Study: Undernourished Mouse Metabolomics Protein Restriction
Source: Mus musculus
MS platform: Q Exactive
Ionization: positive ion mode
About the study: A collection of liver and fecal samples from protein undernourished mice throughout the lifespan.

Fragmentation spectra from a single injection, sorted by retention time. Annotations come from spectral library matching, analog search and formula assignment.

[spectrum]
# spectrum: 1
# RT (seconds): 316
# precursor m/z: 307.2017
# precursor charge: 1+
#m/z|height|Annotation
55.0180|2.0|
55.0544|9.4|C4H7+
83.0854|13.2|C6H11+
105.0699|3.0|
108.0806|2.7|
119.0855|2.4|
122.0963|74.4|C8H12N+ (loss of C9H15NO3)
126.0913|8.2|C7H12NO+ (loss of C10H15NO2)
136.1115|2.4|
164.1069|13.5|C10H14NO+ (loss of C7H13NO2)
182.1174|100.0|C10H16NO2+ (loss of C7H11NO)
247.1801|18.9|C15H23N2O+ (loss of C2H4O2)
289.1907|3.2|
307.2011|20.0|C17H27N2O3+ precursor
Result: Ion formula probably C17H27N2O3+. Confidence 0.51.

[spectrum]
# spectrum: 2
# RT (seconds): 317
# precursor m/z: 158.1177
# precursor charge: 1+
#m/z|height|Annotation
55.9346|2.1|
56.0497|45.7|C3H6N+ (loss of C5H10O2)
69.0699|20.3|C5H9+ (loss of C3H7NO2)
70.0651|10.2|C4H8N+ (loss of C4H8O2)
83.0854|2.3|
86.0963|39.4|C5H12N+ (loss of C3H4O2)
102.0549|26.0|C4H8NO2+ (loss of C4H8)
112.1120|100.0|C7H14N+ (loss of CH2O2)
130.1228|9.0|C7H16NO+ (loss of CO)
158.1174|17.8|C8H16NO2+ precursor
Result: Likely formula C8H15NO2 ([M+H]+, ion C8H16NO2+). Confidence 0.87.
Candidates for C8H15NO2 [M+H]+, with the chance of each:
2-(ethenylamino)-4-methylpentanoic acid, C=CNC(CC(C)C)C(=O)O 0.13
2-methyl-4-(2-methylpropyl)-1,3-oxazolidin-5-one, CC(C)CC1NC(C)OC1=O 0.04
something else 0.83

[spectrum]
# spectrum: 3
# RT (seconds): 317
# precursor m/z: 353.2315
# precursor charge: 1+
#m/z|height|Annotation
55.0545|81.4|C4H7+
59.0494|11.2|C3H7O+
67.0542|32.3|C5H7+
69.0698|19.7|C5H9+
71.0854|29.5|C5H11+
79.0542|26.6|C6H7+
81.0697|23.2|C6H9+
83.0490|57.5|C5H7O+
91.0540|36.6|C7H7+
93.0699|42.3|C7H9+
95.0489|24.8|C6H7O+
95.0856|20.7|C7H11+
99.0803|18.8|C6H11O+
101.0596|100.0|C5H9O2+
105.0698|30.8|C8H9+
107.0852|14.7|C8H11+
109.1011|12.4|C8H13+
111.0439|95.4|C6H7O2+
117.0697|23.8|C9H9+
119.0853|29.4|C9H11+
121.0650|13.8|C8H9O+
129.0544|42.3|C6H9O3+
129.0697|12.5|C10H9+
131.0856|18.1|C10H11+
147.0653|12.3|C6H11O4+
157.1011|27.1|C12H13+ (loss of C8H20O5)
173.1324|18.3|C13H17+ (loss of C7H16O5)
181.0863|26.6|C10H13O3+ (loss of C10H20O2)
185.0951|11.6|C13H13O+ (loss of C7H20O4)
189.1637|33.0|C14H21+ (loss of C6H12O5)
223.1336|13.6|C13H19O3+ (loss of C7H14O2)
293.2105|11.8|C18H29O3+ (loss of C2H4O2)
299.1998|22.7|C20H27O2+ (loss of 3 H2O)
317.2095|56.2|C20H29O3+ (loss of 2 H2O)
335.2205|18.8|C20H31O4+ (loss of H2O)
353.2339|18.1|C20H33O5+ precursor
Result: The ion is C20H33O5+. Confidence 1.00.

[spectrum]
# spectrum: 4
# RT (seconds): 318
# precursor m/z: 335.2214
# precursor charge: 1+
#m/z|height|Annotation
55.0181|13.5|C3H3O+
55.0544|35.0|C4H7+
67.0543|36.5|C5H7+
69.0700|26.3|C5H9+
71.0491|16.8|C4H7O+
79.0541|33.0|C6H7+
81.0699|26.8|C6H9+
83.0490|22.6|C5H7O+
87.0441|27.0|C4H7O2+
91.0542|78.9|C7H7+
93.0697|36.2|C7H9+
95.0854|32.5|C7H11+
97.0647|18.1|C6H9O+
99.0440|16.3|C5H7O2+
101.0598|30.1|C5H9O2+
105.0698|55.2|C8H9+
111.0441|19.6|C6H7O2+
113.0596|12.6|C6H9O2+
115.0388|13.1|C5H7O3+
117.0695|33.3|C9H9+
119.0854|82.8|C9H11+
121.1012|14.7|C9H13+
129.0545|15.2|C6H9O3+
129.0698|13.0|C10H9+
131.0855|23.0|C10H11+
133.1012|31.7|C10H13+
145.1010|11.9|C11H13+ (loss of C9H18O4)
175.1474|42.8|C13H19+ (loss of C7H12O4)
187.1482|33.0|C14H19+ (loss of C6H12O4)
189.1635|100.0|C14H21+ (loss of C6H10O4)
257.1288|26.6|
285.1230|26.6|
299.1996|40.2|C20H27O2+ (loss of 2 H2O)
303.1333|17.8|
317.2097|54.1|C20H29O3+ (loss of H2O)
335.2216|15.0|C20H31O4+ precursor
Result: The ion is C20H31O4+. Confidence 1.00.

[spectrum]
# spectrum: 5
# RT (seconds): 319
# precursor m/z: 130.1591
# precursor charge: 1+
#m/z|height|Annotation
57.0701|6.4|C4H9+ (loss of C4H11N)
67.0543|1.8|
74.0235|11.8|
74.0963|7.1|C4H12N+ (loss of C4H8)
77.9987|3.9|
84.0444|6.3|
84.0807|10.4|
85.0648|3.6|
86.0963|2.6|C5H12N+ (loss of C3H8)
87.0040|16.9|
88.1120|61.1|C5H14N+ (loss of C3H6)
102.0910|2.0|
103.0539|1.9|
113.9637|2.8|
130.1590|100.0|C8H20N+ precursor
Result: The ion is C8H20N+. Likely class: Organonitrogen compounds. Confidence 1.00.

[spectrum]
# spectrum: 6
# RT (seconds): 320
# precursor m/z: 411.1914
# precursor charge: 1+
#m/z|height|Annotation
55.0545|2.4|
67.0543|3.5|
79.0542|3.9|
81.0699|3.0|
91.0542|2.2|
93.0697|2.5|
105.0698|3.4|
106.0649|13.6|C7H8N+
107.0490|5.7|C7H7O+
121.0282|20.7|C7H5O2+
124.0759|3.5|
148.0755|34.2|C9H10NO+
150.0550|2.3|
166.0861|100.0|C9H12NO2+
192.0646|2.5|
198.0903|2.9|
200.1069|4.5|C13H14NO+
201.1021|2.5|
217.1341|2.3|
224.1065|3.8|
226.0855|8.8|C14H12NO2+ (loss of C9H15NO3)
227.1179|2.3|
244.1199|9.1|
245.1276|7.6|C14H17N2O2+ (loss of C9H10O3)
258.1362|4.5|
268.0950|4.4|
273.1593|21.1|C16H21N2O2+ (loss of C7H6O3)
286.1065|16.1|C16H16NO4+ (loss of C7H11NO)
286.1330|3.0|
287.1388|11.2|C16H19N2O3+ (loss of C7H8O2)
291.1703|23.7|C16H23N2O3+ (loss of C7H4O2)
304.1412|7.1|
305.1487|15.4|C16H21N2O4+ (loss of C7H6O)
357.2419|2.2|
393.1804|7.3|C23H25N2O4+ (loss of H2O)
411.1897|4.4|C23H27N2O5+ precursor
Result: Likely formula C23H26N2O5 ([M+H]+, ion C23H27N2O5+). Likely class: Benzene and substituted derivatives. Confidence 0.82.

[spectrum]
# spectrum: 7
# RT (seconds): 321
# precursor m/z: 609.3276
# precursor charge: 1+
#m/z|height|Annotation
120.0806|4.3|C8H10N+
121.0882|2.4|
124.0755|21.4|C7H10NO+
136.0755|4.0|
136.1120|3.3|
138.0912|7.0|C8H12NO+
164.0705|9.6|C9H10NO2+
180.1017|100.0|C10H14NO2+
181.1057|2.3|
182.0813|3.2|
287.1381|5.9|C16H19N2O3+
303.1698|44.2|C17H23N2O3+
304.1737|2.2|
317.1500|2.8|
466.2328|4.8|C26H32N3O5+ (loss of C7H13NO2)
484.2430|12.4|C26H34N3O6+ (loss of C7H11NO)
591.3158|4.3|C33H43N4O6+ (loss of H2O)
Result: Likely formula C33H44N4O7 ([M+H]+, ion C33H45N4O7+). Likely class: Tetrapyrroles and derivatives. Confidence 0.95.
Candidates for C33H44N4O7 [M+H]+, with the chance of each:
CCC1=C(C)C(Cc2[nH]c(Cc3[nH]c(CC4NC(=O)C(C)=C4CCO)c(C)c3CCC(=O)O)c(CCC(=O)O)c2C)NC1=O 0.30
CC=C1C(=O)NC(Cc2[nH]c(Cc3[nH]c(=CC4NC(=O)C(C)C4CC)c(=CO)c3CCC(=O)O)c(CCC(=O)O)c2C)C1C 0.05
something else 0.65

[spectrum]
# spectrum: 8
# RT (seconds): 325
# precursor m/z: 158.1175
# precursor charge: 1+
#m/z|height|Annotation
55.9347|2.6|
56.0497|42.1|C3H6N+ (loss of C5H10O2)
69.0698|18.5|C5H9+ (loss of C3H7NO2)
70.0651|10.0|C4H8N+ (loss of C4H8O2)
83.0854|2.8|
86.0963|38.4|C5H12N+ (loss of C3H4O2)
102.0548|24.4|C4H8NO2+ (loss of C4H8)
112.1120|100.0|C7H14N+ (loss of CH2O2)
130.1224|6.7|C7H16NO+ (loss of CO)
158.1173|16.5|C8H16NO2+ precursor
Result: Likely formula C8H15NO2 ([M+H]+, ion C8H16NO2+). Confidence 0.87.
Candidates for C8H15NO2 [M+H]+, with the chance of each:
2-(ethenylamino)-4-methylpentanoic acid, C=CNC(CC(C)C)C(=O)O 0.13
2-methyl-4-(2-methylpropyl)-1,3-oxazolidin-5-one, CC(C)CC1NC(C)OC1=O 0.04
something else 0.83

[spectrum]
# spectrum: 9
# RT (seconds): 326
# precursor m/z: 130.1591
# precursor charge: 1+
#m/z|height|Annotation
57.0701|5.3|C4H9+ (loss of C4H11N)
74.0236|12.3|
74.0964|6.5|C4H12N+ (loss of C4H8)
77.9987|1.6|
84.0442|2.6|
84.0806|9.2|
85.0645|2.0|
86.0961|3.5|C5H12N+ (loss of C3H8)
87.0040|9.4|
88.1120|51.7|C5H14N+ (loss of C3H6)
103.0543|2.0|
113.9636|2.3|
130.1590|100.0|C8H20N+ precursor
Result: The ion is C8H20N+. Likely class: Organonitrogen compounds. Confidence 1.00.

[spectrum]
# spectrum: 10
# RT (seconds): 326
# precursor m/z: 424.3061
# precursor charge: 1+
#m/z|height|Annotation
55.0544|7.9|C4H7+
67.0542|6.0|C5H7+
69.0700|5.4|
79.0542|5.8|C6H7+
81.0699|12.0|C6H9+
85.0645|4.1|
91.0547|3.6|
93.0698|8.9|C7H9+
95.0855|9.0|C7H11+
97.0648|5.9|
101.0598|5.0|
105.0700|5.6|C8H9+
107.0488|3.7|
107.0854|8.8|C8H11+
119.0856|8.6|C9H11+
121.1011|5.2|C9H13+
131.0856|4.8|C10H11+
133.1009|4.8|C10H13+
143.0851|5.0|C11H11+
145.1010|8.2|C11H13+
157.1011|6.8|C12H13+
159.1165|9.9|C12H15+
171.1164|4.8|C13H15+
173.1326|4.5|C13H17+
183.1179|3.9|
185.1324|4.5|C14H17+
197.1316|6.3|C15H17+
209.1322|3.5|
211.1459|4.4|
213.1634|4.6|
325.2513|4.1|
335.2369|11.7|C24H31O+ (loss of H11NO4)
353.2465|36.5|C24H33O2+ (loss of H9NO3)
371.2570|100.0|C24H35O3+ (loss of 2 H2O + NH3)
389.2662|14.7|
424.3052|8.7|C24H42NO5+ precursor
Result: Level 3: C24H38O5 | [M+NH4]+ | 3-Dehydrocholic acid or isomer | C1CC2C3C(O)CC4CC(=O)CCC4(C)C3CC(O)C2(C)C1C(C)CCC(=O)O. (Lipids and lipid-like molecules > Steroids and steroid derivatives)

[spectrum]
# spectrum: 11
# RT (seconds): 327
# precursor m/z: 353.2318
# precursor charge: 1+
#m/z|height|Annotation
55.0544|81.0|C4H7+
59.0493|15.6|C3H7O+
67.0542|16.9|C5H7+
69.0696|13.1|C5H9+
71.0855|29.0|C5H11+
79.0541|14.9|C6H7+
81.0698|20.8|C6H9+
83.0491|62.5|C5H7O+
91.0541|32.4|C7H7+
93.0698|73.3|C7H9+
95.0854|10.1|C7H11+
99.0802|22.1|C6H11O+
101.0596|100.0|C5H9O2+
105.0699|19.4|C8H9+
107.0853|9.8|C8H11+
111.0440|88.3|C6H7O2+
117.0698|13.1|C9H9+
119.0854|20.6|C9H11+
129.0546|39.0|C6H9O3+
129.0691|11.3|C10H9+
131.0857|13.2|C10H11+
133.1008|12.2|C10H13+
147.0650|14.6|C6H11O4+
157.1010|23.4|C12H13+ (loss of C8H20O5)
173.1323|9.1|C13H17+ (loss of C7H16O5)
181.0858|10.0|C10H13O3+ (loss of C10H20O2)
185.0960|10.9|C13H13O+ (loss of C7H20O4)
189.1635|44.2|C14H21+ (loss of C6H12O5)
201.1278|10.9|
207.1740|38.9|C14H23O+ (loss of C6H10O4)
233.1534|11.3|C15H21O2+ (loss of C5H12O3)
299.1999|17.3|C20H27O2+ (loss of 3 H2O)
317.1738|9.6|
317.2106|35.3|C20H29O3+ (loss of 2 H2O)
335.2203|19.2|C20H31O4+ (loss of H2O)
353.2307|16.7|C20H33O5+ precursor
Result: The ion is C20H33O5+. Confidence 1.00.

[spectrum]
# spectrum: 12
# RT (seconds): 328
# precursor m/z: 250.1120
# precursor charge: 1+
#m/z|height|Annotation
69.0698|21.0|C5H9+ (loss of C6H7N5S)
134.0459|18.8|C5H4N5+ (loss of C6H12S)
152.0566|3.6|
165.0229|7.8|C6H5N4S+ (loss of C5H11N)
182.0493|100.0|C6H8N5S+ (loss of C5H8)
194.0493|12.9|C7H8N5S+ (loss of C4H8)
250.1116|62.6|C11H16N5S+ precursor
Result: The ion is C11H16N5S+. Likely class: Imidazopyrimidines. Confidence 0.99.

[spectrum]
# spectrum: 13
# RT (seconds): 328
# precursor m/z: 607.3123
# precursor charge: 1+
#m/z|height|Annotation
106.0650|9.2|C7H8N+
124.0755|5.1|C7H10NO+
138.0913|2.4|
148.0755|44.8|C9H10NO+
164.0705|3.2|
166.0861|100.0|C9H12NO2+
180.1017|19.5|C10H14NO2+
273.1588|4.9|C16H21N2O2+
287.1387|2.1|
291.1698|36.7|C16H23N2O3+
299.1381|3.4|
301.1548|4.0|C17H21N2O3+
303.1694|7.6|C17H23N2O3+
305.1490|2.0|
333.1838|2.1|
346.1901|5.3|C22H24N3O+
348.2056|2.1|
359.1600|2.2|
464.2166|6.3|C26H30N3O5+ (loss of C7H13NO2)
465.2267|3.6|
482.2274|3.9|
589.3010|11.2|C33H41N4O6+ (loss of H2O)
Result: Likely formula C33H42N4O7 ([M+H]+, ion C33H43N4O7+). Likely class: Tetrapyrroles and derivatives. Confidence 0.95.

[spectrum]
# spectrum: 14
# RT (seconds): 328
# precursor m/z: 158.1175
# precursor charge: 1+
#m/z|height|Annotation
55.0544|2.1|
56.0497|43.4|C3H6N+ (loss of C5H10O2)
69.0699|17.9|C5H9+ (loss of C3H7NO2)
70.0651|9.3|C4H8N+ (loss of C4H8O2)
83.0854|2.3|
86.0963|42.1|C5H12N+ (loss of C3H4O2)
102.0549|25.9|C4H8NO2+ (loss of C4H8)
112.1120|100.0|C7H14N+ (loss of CH2O2)
130.0652|2.2|
130.1224|7.4|C7H16NO+ (loss of CO)
158.1173|18.1|C8H16NO2+ precursor
Result: Likely formula C8H15NO2 ([M+H]+, ion C8H16NO2+). Likely class: Carboxylic acids and derivatives. Confidence 0.87.
Candidates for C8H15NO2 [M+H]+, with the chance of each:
2-(ethenylamino)-4-methylpentanoic acid, C=CNC(CC(C)C)C(=O)O 0.13
2-methyl-4-(2-methylpropyl)-1,3-oxazolidin-5-one, CC(C)CC1NC(C)OC1=O 0.04
something else 0.83

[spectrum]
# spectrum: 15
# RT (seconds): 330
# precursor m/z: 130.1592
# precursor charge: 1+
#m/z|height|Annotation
57.0701|6.4|C4H9+ (loss of C4H11N)
74.0235|11.6|
74.0963|7.5|C4H12N+ (loss of C4H8)
77.9987|3.6|
84.0442|3.9|
84.0807|8.6|
85.0646|2.9|
86.0964|2.3|C5H12N+ (loss of C3H8)
87.0040|14.2|
88.1120|56.4|C5H14N+ (loss of C3H6)
103.0542|1.9|
113.9633|2.7|
130.1589|100.0|C8H20N+ precursor
Result: The ion is C8H20N+. Likely class: Organonitrogen compounds. Confidence 1.00.

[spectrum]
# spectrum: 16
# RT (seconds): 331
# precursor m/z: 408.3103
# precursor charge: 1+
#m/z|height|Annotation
55.0544|4.1|C4H7+
67.0542|4.4|C5H7+
79.0541|4.0|
81.0698|10.1|C6H9+
91.0541|4.3|C7H7+
93.0698|8.1|C7H9+
95.0854|11.6|C7H11+
105.0697|12.0|C8H9+
107.0854|11.9|C8H11+
109.1011|4.9|C8H13+
119.0854|11.8|C9H11+
121.1010|6.0|C9H13+
131.0854|7.1|C10H11+
133.1010|9.4|C10H13+
135.1167|4.3|C10H15+
143.0853|3.5|
145.1010|11.0|C11H13+
147.1167|6.0|C11H15+
157.1010|6.6|C12H13+
159.1166|9.4|C12H15+
161.1324|3.9|
171.1165|5.5|C13H15+
173.1323|4.0|C13H17+
185.1322|5.0|C14H17+
199.1478|5.7|C15H19+
211.1479|3.5|
213.1634|10.0|C16H21+ (loss of C8H21NO4)
227.1789|4.4|
241.1951|3.8|
245.1525|3.2|
261.1846|3.0|
313.2159|3.9|
319.2413|3.1|
337.2514|5.6|C24H33O+ (loss of H9NO3)
355.2623|100.0|C24H35O2+ (loss of 2 H2O + NH3)
373.2728|48.7|C24H37O3+ (loss of H2O + NH3)
Result: The ion is C24H42NO4+. Likely class: Steroids and steroid derivatives. Confidence 1.00.

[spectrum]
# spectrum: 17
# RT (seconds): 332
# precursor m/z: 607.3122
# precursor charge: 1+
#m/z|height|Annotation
106.0650|9.1|C7H8N+
120.0808|2.6|
124.0755|9.3|C7H10NO+
136.1119|3.2|
138.0911|3.5|
148.0755|48.7|C9H10NO+
166.0860|100.0|C9H12NO2+
180.1017|41.6|C10H14NO2+
245.1278|3.0|
259.1813|2.0|
273.1592|7.5|C16H21N2O2+
287.1381|5.0|C16H19N2O3+
291.1698|41.2|C16H23N2O3+
301.1545|2.0|
303.1696|17.8|C17H23N2O3+
305.1492|7.3|C16H21N2O4+
357.1440|2.2|
482.2267|3.2|
589.3010|2.9|
607.3101|4.0|C33H43N4O7+ precursor
Result: Likely formula C33H42N4O7 ([M+H]+, ion C33H43N4O7+). Likely class: Tetrapyrroles and derivatives. Confidence 0.96.

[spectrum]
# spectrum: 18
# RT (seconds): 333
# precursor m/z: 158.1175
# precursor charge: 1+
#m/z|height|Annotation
55.0544|2.5|
55.9346|2.1|
56.0497|42.0|C3H6N+ (loss of C5H10O2)
69.0699|18.9|C5H9+ (loss of C3H7NO2)
70.0651|7.4|C4H8N+ (loss of C4H8O2)
83.0854|2.2|
86.0963|41.2|C5H12N+ (loss of C3H4O2)
102.0549|22.2|C4H8NO2+ (loss of C4H8)
112.1120|100.0|C7H14N+ (loss of CH2O2)
130.1225|5.8|C7H16NO+ (loss of CO)
158.1175|14.9|C8H16NO2+ precursor
Result: Likely formula C8H15NO2 ([M+H]+, ion C8H16NO2+). Confidence 0.87.
Candidates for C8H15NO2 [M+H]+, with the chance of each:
2-(ethenylamino)-4-methylpentanoic acid, C=CNC(CC(C)C)C(=O)O 0.13
2-methyl-4-(2-methylpropyl)-1,3-oxazolidin-5-one, CC(C)CC1NC(C)OC1=O 0.04
something else 0.83
